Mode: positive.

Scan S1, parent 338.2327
strong (>30%): 85.0286 [C4H5O2+]
medium (5-30%): 93.0695 [C7H9+] 107.0851 [C8H11+] 135.1164 [C10H15+] 144.1003 149.1322 [C11H17+ (loss of C8H15NO4)] 157.0486 [C7H9O4+ (loss of C12H23N)] 177.1263 279.1583 [C16H23O4+ (loss of C3H9N)] 338.2322 [precursor]
ID: The ion is C19H32NO4+. Likely class: Fatty Acyls. (p = 1.00). RT = 4.5 min

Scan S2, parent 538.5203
strong (>30%): 264.2689 [C18H34N+]
medium (5-30%): 252.2687 [C17H34N+] 265.2722 282.2797 [C18H36NO+] 283.2811
ID: [M+H]+ of Cer 18:1;O2/16:0, C34H67NO3 (rule-based lipid annotation). Double-bond positions are not determined. RT = 10.7 min

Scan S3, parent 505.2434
strong (>30%): 141.0181 [C6H5O4+] 297.1847 [C20H25O2+] 329.2105 [C21H29O3+ (loss of C6H8O6)]
medium (5-30%): 81.0694 [C6H9+] 131.0500 [C9H7O+] 159.0302 273.1522 277.2187 279.1763 330.2168
ID: The ion is C27H37O9+. (p = 0.93). RT = 4.9 min

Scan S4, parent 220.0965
strong (>30%): 115.0540 [C9H7+ (loss of C3H7NO3)] 145.0651 [C10H9O+ (loss of C2H5NO2)]
medium (5-30%): 91.0548 [C7H7+ (loss of C5H7NO3)] 116.0592 117.0695 [C9H9+ (loss of C3H5NO3)] 146.0688
ID: The ion is C12H14NO3+. (p = 1.00). RT = 3.8 min

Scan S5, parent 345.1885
strong (>30%): 273.1674 [C12H26NaO5+ (loss of C3H4O2)] 345.1892 [precursor]
medium (5-30%): 274.1721
ID: C15H30NaO7+; most likely C15H30O7 as [M+Na]+. No structure assigned. (p = 0.97). RT = 3.7 min.
Structure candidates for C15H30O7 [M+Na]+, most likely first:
  CC(O)COC(C)COC(C)COC(C)COCCC(=O)O (0.22)
  CC(O)COC(C)COC(C)COC(C)COC(C)C(=O)O (in silico) (0.12)
  CCCCOCCOCCOCCOCCOCCC(=O)O (0.07)
  none of these (0.59)

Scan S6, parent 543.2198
strong (>30%): 367.1874 [C21H28NaO4+ (loss of C6H8O6)]
medium (5-30%): 181.0122 [C8H5O5+] 199.0217 [C6H8NaO6+] 327.1968 328.1997 [C19H29NaO3+•] 329.2020 345.2039 [C19H30NaO4+ (loss of C8H6O6)] 347.2118 368.1949 [C21H29NaO4+•] 543.2216 [precursor]
ID: C27H36NaO10+; most likely C27H36O10 as [M+Na]+. No structure assigned. (p = 0.91). RT = 5.7 min

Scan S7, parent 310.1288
strong (>30%): 85.0285 [C4H5O2+] 149.0232 [C8H5O3+ (loss of C7H15NO3)] 167.0336 [C8H7O4+ (loss of C7H13NO2)] 251.0559 [C12H11O6+ (loss of C3H9N)]
medium (5-30%): 93.0331 [C6H5O+] 123.0428 144.1015 [C7H14NO2+ (loss of C8H6O4)] 150.0253 168.0370 310.1278 [precursor]
ID: The ion is C15H20NO6+. (p = 0.94). RT = 2.5 min

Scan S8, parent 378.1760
strong (>30%): 121.1007 [C9H13+] 167.1062 [C10H15O2+]
medium (5-30%): 93.0699 [C7H9+] 95.0848 [C7H11+] 123.1160 [C9H15+] 139.1134 141.0183 [C6H5O4+] 149.0952 [C10H13O+] 151.1137 168.1105
ID: C16H28NO9+; most likely C16H24O9 as [M+NH4]+. No structure assigned. (p = 0.97). RT = 3.3 min

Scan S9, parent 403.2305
strong (>30%): 331.2095 [C15H32NaO6+ (loss of C3H4O2)] 403.2309 [precursor]
medium (5-30%): 332.2131
ID: C18H36NaO8+; most likely C18H36O8 as [M+Na]+. No structure assigned. (p = 0.96). RT = 4.1 min.
Structure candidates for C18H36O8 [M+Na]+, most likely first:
  CCC(C)COCCOCCOCCOCCOCCOCCC(=O)O (0.24)
  CC(O)COC(C)COC(C)COC(C)COC(C)COCCC(=O)O (0.23)
  CCCCCOCCOCCOCCOCCOCCOCCC(=O)O (0.04)
  none of these (0.49)

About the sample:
Species: Homo sapiens
MS platform: maXis
Study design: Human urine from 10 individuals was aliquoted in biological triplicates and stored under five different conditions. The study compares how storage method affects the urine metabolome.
Treatment: storage in freezer for 3 months
Material: urine
Dataset: Urine Storage Study 5.16.22
